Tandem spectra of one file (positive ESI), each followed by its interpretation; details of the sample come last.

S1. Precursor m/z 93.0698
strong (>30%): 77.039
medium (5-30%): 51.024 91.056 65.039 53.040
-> Best ion formula, uncertain: C7H9+. Confidence 0.90.
Peak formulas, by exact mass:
- 77.039: C6H5+ (CH4 lost)
- 65.039: C5H5+ (C2H4 lost)
- 53.040: C4H5+ (C3H4 lost)
- 51.024: C4H3+ (C3H6 lost)

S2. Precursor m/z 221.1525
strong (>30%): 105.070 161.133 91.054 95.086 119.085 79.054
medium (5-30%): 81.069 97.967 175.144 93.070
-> Ion formula C14H21O2+; adduct and structure open. Confidence 1.00.
Peak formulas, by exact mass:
- 161.133: C12H17+ (C2H4O2 lost)
- 119.085: C9H11+
- 105.070: C8H9+
- 95.086: C7H11+
- 93.070: C7H9+
- 91.054: C7H7+
- 81.069: C6H9+
- 79.054: C6H7+

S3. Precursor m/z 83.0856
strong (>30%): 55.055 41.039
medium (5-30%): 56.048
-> Ion formula C6H11+; adduct and structure open. Confidence 0.94.
Peak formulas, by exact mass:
- 55.055: C4H7+ (C2H4 lost)
- 41.039: C3H5+ (C3H6 lost)

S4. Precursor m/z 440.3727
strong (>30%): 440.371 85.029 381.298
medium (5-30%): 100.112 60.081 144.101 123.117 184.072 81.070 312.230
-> acylcarnitine; CAR 19:1; C26H49NO4; [M+H]+.
Peak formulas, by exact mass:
- 440.371: C26H50NO4+ precursor
- 381.298: C23H41O4+ (C3H9N lost)
- 184.072: C9H12O4+•
- 144.101: C7H14NO2+
- 123.117: C9H15+
- 100.112: C6H14N+
- 85.029: C4H5O2+
- 81.070: C6H9+
- 60.081: C3H10N+

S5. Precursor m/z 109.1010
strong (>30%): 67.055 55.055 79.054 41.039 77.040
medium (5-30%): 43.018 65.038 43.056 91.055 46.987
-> Ion formula C8H13+; adduct and structure open. Confidence 0.99.
Peak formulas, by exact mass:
- 79.054: C6H7+ (C2H6 lost)
- 67.055: C5H7+ (C3H6 lost)
- 65.038: C5H5+ (C3H8 lost)
- 55.055: C4H7+ (C4H6 lost)
- 41.039: C3H5+ (C5H8 lost)

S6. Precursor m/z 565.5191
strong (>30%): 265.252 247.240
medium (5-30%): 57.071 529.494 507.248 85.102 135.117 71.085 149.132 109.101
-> Ion formula C36H69O4+; adduct and structure open. Confidence 1.00.
Peak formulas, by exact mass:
- 529.494: C36H65O2+ (2 H2O lost)
- 265.252: C18H33O+
- 149.132: C11H17+
- 135.117: C10H15+
- 109.101: C8H13+
- 85.102: C6H13+
- 71.085: C5H11+
- 57.071: C4H9+

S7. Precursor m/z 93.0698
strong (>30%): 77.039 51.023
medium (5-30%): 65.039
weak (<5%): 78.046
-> Ion formula C7H9+; adduct and structure open. Confidence 1.00.
Peak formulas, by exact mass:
- 77.039: C6H5+ (CH4 lost)
- 65.039: C5H5+ (C2H4 lost)
- 51.023: C4H3+ (C3H6 lost)

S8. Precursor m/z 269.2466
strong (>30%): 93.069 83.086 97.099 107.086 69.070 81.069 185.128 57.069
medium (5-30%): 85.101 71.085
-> Ion formula C17H33O2+; adduct and structure open. Confidence 1.00.
Peak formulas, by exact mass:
- 107.086: C8H11+
- 93.069: C7H9+
- 85.101: C6H13+
- 83.086: C6H11+
- 81.069: C6H9+
- 71.085: C5H11+
- 69.070: C5H9+
- 57.069: C4H9+

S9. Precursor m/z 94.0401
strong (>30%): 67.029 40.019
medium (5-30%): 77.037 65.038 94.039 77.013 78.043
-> Likely formula C4H3N3 ([M+H]+, ion C4H4N3+). Confidence 0.95.
Peak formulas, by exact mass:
- 94.039: C4H4N3+ precursor
- 77.013: C4HN2+ (NH3 lost)
- 67.029: C3H3N2+ (HCN lost)
- 40.019: C2H2N+ (C2H2N2 lost)
Ranked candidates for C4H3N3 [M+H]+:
- 1H-imidazole-5-carbonitrile, N#Cc1cnc[nH]1 (8%)
- 2-(aminomethylidene)propanedinitrile, N#CC(C#N)=CN (7%)
- other (85%)

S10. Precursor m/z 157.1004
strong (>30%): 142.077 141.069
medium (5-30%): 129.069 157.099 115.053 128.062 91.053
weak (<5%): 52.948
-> Ion formula C12H13+; adduct and structure open. Confidence 1.00.
Peak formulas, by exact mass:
- 157.099: C12H13+ precursor
- 142.077: C11H10+•
- 141.069: C11H9+ (CH4 lost)
- 129.069: C10H9+ (C2H4 lost)
- 91.053: C7H7+ (C5H6 lost)

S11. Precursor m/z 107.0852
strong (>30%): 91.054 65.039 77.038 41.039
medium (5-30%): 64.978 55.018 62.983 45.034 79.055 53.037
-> Ion formula C8H11+; adduct and structure open. Confidence 1.00.
Peak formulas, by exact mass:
- 91.054: C7H7+ (CH4 lost)
- 79.055: C6H7+ (C2H4 lost)
- 77.038: C6H5+ (C2H6 lost)
- 65.039: C5H5+ (C3H6 lost)
- 53.037: C4H5+ (C4H6 lost)
- 41.039: C3H5+ (C5H6 lost)

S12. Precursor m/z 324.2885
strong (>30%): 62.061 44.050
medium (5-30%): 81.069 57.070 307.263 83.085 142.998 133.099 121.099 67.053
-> Lipid: NAE 18:2 (C20H37NO2, [M+H]+).
Peak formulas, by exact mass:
- 307.263: C20H35O2+ (NH3 lost)
- 83.085: C6H11+
- 81.069: C6H9+
- 67.053: C5H7+
- 62.061: C2H8NO+
- 57.070: C4H9+
- 44.050: C2H6N+

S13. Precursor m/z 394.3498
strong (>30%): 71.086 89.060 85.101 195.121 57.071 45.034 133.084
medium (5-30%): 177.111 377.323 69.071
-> Likely formula C21H44O5 ([M+NH4]+, ion C21H48NO5+). Likely class: Organooxygen compounds. Confidence 0.93.
Peak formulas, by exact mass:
- 377.323: C21H45O5+ (NH3 lost)
- 195.121: C8H19O5+
- 85.101: C6H13+
- 71.086: C5H11+
- 69.071: C5H9+
- 57.071: C4H9+
- 45.034: C2H5O+
Ranked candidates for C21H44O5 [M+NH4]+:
- 2-[2-[2-(2-tridecoxyethoxy)ethoxy]ethoxy]ethanol, CCCCCCCCCCCCCOCCOCCOCCOCCO (30%)
- 2-[2-[2-[2-(11-methyldodecoxy)ethoxy]ethoxy]ethoxy]ethanol, CC(C)CCCCCCCCCCOCCOCCOCCOCCO (5%)
- other (65%)

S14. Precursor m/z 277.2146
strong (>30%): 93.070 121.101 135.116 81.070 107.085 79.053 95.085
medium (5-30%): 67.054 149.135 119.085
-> Ion formula C18H29O2+; adduct and structure open. Likely class: Fatty Acyls. Confidence 1.00.
Peak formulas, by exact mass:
- 135.116: C10H15+
- 121.101: C9H13+
- 119.085: C9H11+
- 107.085: C8H11+
- 95.085: C7H11+
- 93.070: C7H9+
- 81.070: C6H9+
- 79.053: C6H7+
- 67.054: C5H7+

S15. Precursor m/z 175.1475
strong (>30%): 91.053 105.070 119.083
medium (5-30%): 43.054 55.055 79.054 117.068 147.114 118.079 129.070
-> Ion formula C13H19+; adduct and structure open. Confidence 1.00.
Peak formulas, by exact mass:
- 105.070: C8H9+ (C5H10 lost)
- 91.053: C7H7+ (C6H12 lost)
- 79.054: C6H7+ (C7H12 lost)
- 55.055: C4H7+
- 43.054: C3H7+

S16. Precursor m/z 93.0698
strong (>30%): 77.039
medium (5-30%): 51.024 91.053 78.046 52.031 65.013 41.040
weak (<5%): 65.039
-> Ion formula C7H9+; adduct and structure open. Confidence 1.00.
Peak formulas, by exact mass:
- 77.039: C6H5+ (CH4 lost)
- 65.039: C5H5+ (C2H4 lost)
- 51.024: C4H3+ (C3H6 lost)

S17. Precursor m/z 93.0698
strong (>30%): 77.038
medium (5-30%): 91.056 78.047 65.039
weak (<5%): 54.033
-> Ion formula C7H9+; adduct and structure open. Confidence 1.00.
Peak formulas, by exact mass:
- 78.047: C6H6+•
- 77.038: C6H5+ (CH4 lost)
- 65.039: C5H5+ (C2H4 lost)

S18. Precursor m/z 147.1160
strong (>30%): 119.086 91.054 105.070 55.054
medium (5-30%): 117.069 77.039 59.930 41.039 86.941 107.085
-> Ion formula C11H15+; adduct and structure open. Confidence 1.00.
Peak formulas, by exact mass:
- 119.086: C9H11+ (C2H4 lost)
- 117.069: C9H9+ (C2H6 lost)
- 107.085: C8H11+ (C3H4 lost)
- 105.070: C8H9+ (C3H6 lost)
- 91.054: C7H7+ (C4H8 lost)
- 77.039: C6H5+ (C5H10 lost)
- 55.054: C4H7+ (C7H8 lost)
- 41.039: C3H5+

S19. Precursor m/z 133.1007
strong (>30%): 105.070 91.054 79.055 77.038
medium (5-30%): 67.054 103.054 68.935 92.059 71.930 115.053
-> Ion formula C10H13+; adduct and structure open. Confidence 1.00.
Peak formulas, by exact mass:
- 105.070: C8H9+ (C2H4 lost)
- 103.054: C8H7+ (C2H6 lost)
- 91.054: C7H7+ (C3H6 lost)
- 79.055: C6H7+ (C4H6 lost)
- 77.038: C6H5+ (C4H8 lost)
- 67.054: C5H7+ (C5H6 lost)

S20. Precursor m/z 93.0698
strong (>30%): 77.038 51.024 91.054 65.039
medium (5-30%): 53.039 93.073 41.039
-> Ion formula C7H9+; adduct and structure open. Confidence 1.00.
Peak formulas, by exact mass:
- 77.038: C6H5+ (CH4 lost)
- 65.039: C5H5+ (C2H4 lost)
- 53.039: C4H5+ (C3H4 lost)
- 41.039: C3H5+ (C4H4 lost)

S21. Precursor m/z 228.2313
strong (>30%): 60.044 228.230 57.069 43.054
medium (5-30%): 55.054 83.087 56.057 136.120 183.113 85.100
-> Likely formula C14H29NO ([M+H]+, ion C14H30NO+). Confidence 0.94.
Peak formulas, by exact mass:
- 228.230: C14H30NO+ precursor
- 85.100: C6H13+
- 83.087: C6H11+
- 60.044: C2H6NO+
- 57.069: C4H9+
- 55.054: C4H7+
- 43.054: C3H7+
Ranked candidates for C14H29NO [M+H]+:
- N-dodecylacetamide, CCCCCCCCCCCCNC(C)=O (39%)
- other (61%)

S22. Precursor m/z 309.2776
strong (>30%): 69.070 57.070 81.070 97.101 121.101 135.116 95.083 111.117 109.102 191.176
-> Ion formula C20H37O2+; adduct and structure open. Likely class: Fatty Acyls. Confidence 1.00.
Peak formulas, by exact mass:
- 135.116: C10H15+
- 121.101: C9H13+
- 111.117: C8H15+
- 109.102: C8H13+
- 97.101: C7H13+
- 81.070: C6H9+
- 69.070: C5H9+
- 57.070: C4H9+

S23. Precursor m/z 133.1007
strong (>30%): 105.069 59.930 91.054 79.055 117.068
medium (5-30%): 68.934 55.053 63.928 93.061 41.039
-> Ion formula C10H13+; adduct and structure open. Confidence 1.00.
Peak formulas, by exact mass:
- 105.069: C8H9+ (C2H4 lost)
- 91.054: C7H7+ (C3H6 lost)
- 79.055: C6H7+ (C4H6 lost)
- 55.053: C4H7+ (C6H6 lost)
- 41.039: C3H5+ (C7H8 lost)

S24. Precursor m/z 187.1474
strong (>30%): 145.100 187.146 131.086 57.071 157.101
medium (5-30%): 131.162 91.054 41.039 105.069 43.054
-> Ion formula C14H19+; adduct and structure open. Confidence 0.94.
Peak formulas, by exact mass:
- 187.146: C14H19+ precursor
- 157.101: C12H13+ (C2H6 lost)
- 145.100: C11H13+ (C3H6 lost)
- 131.086: C10H11+ (C4H8 lost)
- 105.069: C8H9+ (C6H10 lost)
- 91.054: C7H7+ (C7H12 lost)
- 57.071: C4H9+
- 43.054: C3H7+
- 41.039: C3H5+

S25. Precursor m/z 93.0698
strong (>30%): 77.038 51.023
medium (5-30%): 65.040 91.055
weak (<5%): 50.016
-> Ion formula C7H9+; adduct and structure open. Confidence 1.00.
Peak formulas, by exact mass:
- 77.038: C6H5+ (CH4 lost)
- 65.040: C5H5+ (C2H4 lost)
- 51.023: C4H3+ (C3H6 lost)

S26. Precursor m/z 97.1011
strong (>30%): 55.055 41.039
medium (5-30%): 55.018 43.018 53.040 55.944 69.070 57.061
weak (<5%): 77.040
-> Ion formula C7H13+; adduct and structure open. Confidence 0.99.
Peak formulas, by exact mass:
- 69.070: C5H9+ (C2H4 lost)
- 55.055: C4H7+ (C3H6 lost)
- 41.039: C3H5+ (C4H8 lost)
Ranked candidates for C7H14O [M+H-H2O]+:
- hept-1-en-3-ol, C=CC(O)CCCC (19%)
- 1-methylcyclohexanol, CC1(O)CCCCC1 (5%)
- Cycloheptanol, OC1CCCCCC1 (3%)
- other (73%)

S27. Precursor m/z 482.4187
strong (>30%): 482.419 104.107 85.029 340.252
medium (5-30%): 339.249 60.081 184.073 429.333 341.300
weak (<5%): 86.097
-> [M+H]+ of CAR 22:1, C29H55NO4 (rule-based lipid annotation). Double-bond position and branching are not determined.
Peak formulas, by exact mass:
- 482.419: C29H56NO4+ precursor
- 104.107: C5H14NO+
- 86.097: C5H12N+
- 85.029: C4H5O2+
- 60.081: C3H10N+

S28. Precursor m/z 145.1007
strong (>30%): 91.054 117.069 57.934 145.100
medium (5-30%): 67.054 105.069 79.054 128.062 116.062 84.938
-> Ion formula C11H13+; adduct and structure open. Confidence 1.00.
Peak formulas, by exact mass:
- 145.100: C11H13+ precursor
- 117.069: C9H9+ (C2H4 lost)
- 116.062: C9H8+•
- 105.069: C8H9+ (C3H4 lost)
- 91.054: C7H7+ (C4H6 lost)
- 79.054: C6H7+ (C5H6 lost)
- 67.054: C5H7+ (C6H6 lost)

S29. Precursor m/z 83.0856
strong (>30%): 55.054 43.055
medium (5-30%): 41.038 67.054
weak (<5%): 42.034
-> Ion formula C6H11+; adduct and structure open. Confidence 0.99.
Peak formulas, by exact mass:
- 67.054: C5H7+ (CH4 lost)
- 55.054: C4H7+ (C2H4 lost)
- 43.055: C3H7+ (C3H4 lost)
- 41.038: C3H5+ (C3H6 lost)

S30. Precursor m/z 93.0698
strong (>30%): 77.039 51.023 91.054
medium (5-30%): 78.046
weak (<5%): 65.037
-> Ion formula C7H9+; adduct and structure open. Confidence 1.00.
Peak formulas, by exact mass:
- 78.046: C6H6+•
- 77.039: C6H5+ (CH4 lost)
- 65.037: C5H5+ (C2H4 lost)
- 51.023: C4H3+ (C3H6 lost)

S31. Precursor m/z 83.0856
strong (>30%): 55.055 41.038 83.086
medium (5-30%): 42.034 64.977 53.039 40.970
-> Ion formula C6H11+; adduct and structure open. Confidence 0.94.
Peak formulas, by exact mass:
- 83.086: C6H11+ precursor
- 55.055: C4H7+ (C2H4 lost)
- 53.039: C4H5+ (C2H6 lost)
- 41.038: C3H5+ (C3H6 lost)

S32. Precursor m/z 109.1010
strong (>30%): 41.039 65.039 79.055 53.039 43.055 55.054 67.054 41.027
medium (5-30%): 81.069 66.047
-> Ion formula C8H13+; adduct and structure open. Confidence 0.99.
Peak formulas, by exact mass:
- 81.069: C6H9+ (C2H4 lost)
- 79.055: C6H7+ (C2H6 lost)
- 67.054: C5H7+ (C3H6 lost)
- 65.039: C5H5+ (C3H8 lost)
- 55.054: C4H7+ (C4H6 lost)
- 53.039: C4H5+ (C4H8 lost)
- 43.055: C3H7+ (C5H6 lost)
- 41.039: C3H5+ (C5H8 lost)

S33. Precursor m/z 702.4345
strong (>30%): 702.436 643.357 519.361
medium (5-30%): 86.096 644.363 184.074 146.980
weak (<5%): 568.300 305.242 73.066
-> Likely formula C34H66NO10P ([M+Na]+, ion C34H66NNaO10P+). Confidence 0.92.
Peak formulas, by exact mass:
- 702.436: C34H66NNaO10P+ precursor
- 643.357: C31H57NaO10P+ (C3H9N lost)
- 146.980: C3HNO6+•
- 86.096: C5H12N+

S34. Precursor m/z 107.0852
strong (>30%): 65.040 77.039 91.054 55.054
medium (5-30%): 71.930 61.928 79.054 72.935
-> Ion formula C8H11+; adduct and structure open. Confidence 1.00.
Peak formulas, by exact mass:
- 91.054: C7H7+ (CH4 lost)
- 79.054: C6H7+ (C2H4 lost)
- 77.039: C6H5+ (C2H6 lost)
- 65.040: C5H5+ (C3H6 lost)
- 55.054: C4H7+ (C4H4 lost)

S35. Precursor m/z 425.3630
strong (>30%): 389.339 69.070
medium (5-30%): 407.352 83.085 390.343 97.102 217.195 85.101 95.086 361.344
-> Likely formula C26H48O4 ([M+H]+, ion C26H49O4+). Likely class: Fatty Acyls. Confidence 0.74.
Peak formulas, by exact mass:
- 407.352: C26H47O3+ (H2O lost)
- 389.339: C26H45O2+ (2 H2O lost)
- 361.344: C25H45O+ (CH2O2 + H2O lost)
- 217.195: C16H25+
- 97.102: C7H13+
- 95.086: C7H11+
- 85.101: C6H13+
- 83.085: C6H11+
- 69.070: C5H9+

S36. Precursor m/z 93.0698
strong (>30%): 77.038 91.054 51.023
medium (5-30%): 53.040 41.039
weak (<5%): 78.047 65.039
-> Ion formula C7H9+; adduct and structure open. Confidence 1.00.
Peak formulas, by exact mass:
- 77.038: C6H5+ (CH4 lost)
- 65.039: C5H5+ (C2H4 lost)
- 51.023: C4H3+ (C3H6 lost)
- 41.039: C3H5+ (C4H4 lost)

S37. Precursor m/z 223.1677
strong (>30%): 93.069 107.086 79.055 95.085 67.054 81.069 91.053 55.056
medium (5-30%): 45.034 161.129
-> Ion formula C14H23O2+; adduct and structure open. Confidence 1.00.
Peak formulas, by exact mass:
- 107.086: C8H11+
- 95.085: C7H11+
- 93.069: C7H9+
- 91.053: C7H7+
- 81.069: C6H9+
- 79.055: C6H7+
- 67.054: C5H7+
- 45.034: C2H5O+

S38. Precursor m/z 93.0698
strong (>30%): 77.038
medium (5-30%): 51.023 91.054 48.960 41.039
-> Ion formula C7H9+; adduct and structure open. Confidence 1.00.
Peak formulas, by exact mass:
- 77.038: C6H5+ (CH4 lost)
- 51.023: C4H3+ (C3H6 lost)
- 41.039: C3H5+ (C4H4 lost)

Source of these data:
Organism: Homo sapiens
Acquired on: 6545 Q-TOF LC/MS
Dataset: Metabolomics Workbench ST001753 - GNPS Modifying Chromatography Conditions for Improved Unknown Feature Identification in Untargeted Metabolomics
Keywords: GNPS
Accession: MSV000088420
